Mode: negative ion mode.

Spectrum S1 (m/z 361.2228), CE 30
59.0137 Th, 100 [C2H3O2-]
99.0450 Th, 32 [C5H7O2-]
175.8063 Th, 20
307.3282 Th, 22
-> Composition C18H33O7-; not identified further. Eluted at 29.9 min.

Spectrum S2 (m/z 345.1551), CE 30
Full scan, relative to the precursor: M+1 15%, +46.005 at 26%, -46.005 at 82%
59.0138 Th, 100 [C2H3O2-]
87.0090 Th, 24 [C3H3O3-]
312.9969 Th, 14
345.1528 Th, 36 [C16H25O8- (precursor)]
-> Composition C16H25O8-; not identified further. Eluted at 29.9 min.

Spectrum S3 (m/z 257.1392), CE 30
57.0346 Th, 42 [C3H5O-]
59.0140 Th, 35 [C2H3O2-]
87.0090 Th, 41 [C3H3O3-]
137.0607 Th, 39 [C8H9O2-]
137.9294 Th, 30
155.0733 Th, 30
257.1403 Th, 100 [C13H21O5- (precursor)]
-> Composition C13H21O5-; not identified further. Eluted at 30.0 min.

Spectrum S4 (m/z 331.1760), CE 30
59.0138 Th, 100 [C2H3O2-]
73.0891 Th, 8
87.0085 Th, 12 [C3H3O3-]
117.0995 Th, 9
271.1202 Th, 10
283.2656 Th, 9
331.1783 Th, 10 [C16H27O7- (precursor)]
-> Composition C16H27O7-; not identified further. Eluted at 30.0 min.

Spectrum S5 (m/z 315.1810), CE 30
59.0137 Th, 100 [C2H3O2-]
62.9641 Th, 15
87.0085 Th, 19 [C3H3O3-]
156.1171 Th, 14
315.1854 Th, 26
-> Composition C16H27O6-; not identified further. Eluted at 30.0 min.

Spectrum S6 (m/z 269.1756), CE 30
59.0139 Th, 54 [C2H3O2-]
70.9100 Th, 50
143.0705 Th, 49 [C7H11O3-]
269.1765 Th, 100 [C15H25O4- (precursor)]
-> Composition C15H25O4-; not identified further. Eluted at 30.0 min.

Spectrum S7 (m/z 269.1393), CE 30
60.9375 Th, 81
87.0091 Th, 100 [C3H3O3-]
-> Composition C14H21O5-; not identified further. This ion alone may not settle the call. Eluted at 30.0 min.

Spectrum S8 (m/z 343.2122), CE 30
59.0139 Th, 100 [C2H3O2-]
87.0085 Th, 42 [C3H3O3-]
139.0779 Th, 28
178.2031 Th, 29
-> Composition C18H31O6-; not identified further. Eluted at 30.0 min.

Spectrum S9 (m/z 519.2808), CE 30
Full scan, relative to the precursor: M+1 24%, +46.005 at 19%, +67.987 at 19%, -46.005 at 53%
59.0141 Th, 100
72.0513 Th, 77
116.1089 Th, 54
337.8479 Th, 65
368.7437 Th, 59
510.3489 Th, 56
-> Unknown. Eluted at 30.0 min.

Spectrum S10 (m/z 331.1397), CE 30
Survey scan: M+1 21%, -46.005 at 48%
59.0138 Th, 100 [C2H3O2-]
210.1761 Th, 7
271.1194 Th, 16 [C13H19O6-]
-> Composition C15H23O8-; not identified further. Eluted at 30.0 min.

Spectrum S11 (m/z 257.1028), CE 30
57.0348 Th, 63 [C3H5O-]
87.0087 Th, 64 [C3H3O3-]
153.0919 Th, 56 [C9H13O2-]
257.1042 Th, 100 [C12H17O6- (precursor)]
-> Composition C12H17O6-; not identified further. Eluted at 30.0 min.

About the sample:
Sample origin: Caenorhabditis elegans
Mass spectrometer: Thermo Orbitrap ID-X Tribrid
Preparation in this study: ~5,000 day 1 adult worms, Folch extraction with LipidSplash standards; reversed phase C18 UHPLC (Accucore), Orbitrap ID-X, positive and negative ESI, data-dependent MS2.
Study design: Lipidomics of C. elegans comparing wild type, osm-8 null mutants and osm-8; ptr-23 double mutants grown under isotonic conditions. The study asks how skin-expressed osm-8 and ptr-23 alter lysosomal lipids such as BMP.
Method: negative mode lipidomics, C18
Medium: NGM plates with OP50, 51 mM NaCl
Material: whole worms (day 1 adults)
Time: day 1 adult
Genotype: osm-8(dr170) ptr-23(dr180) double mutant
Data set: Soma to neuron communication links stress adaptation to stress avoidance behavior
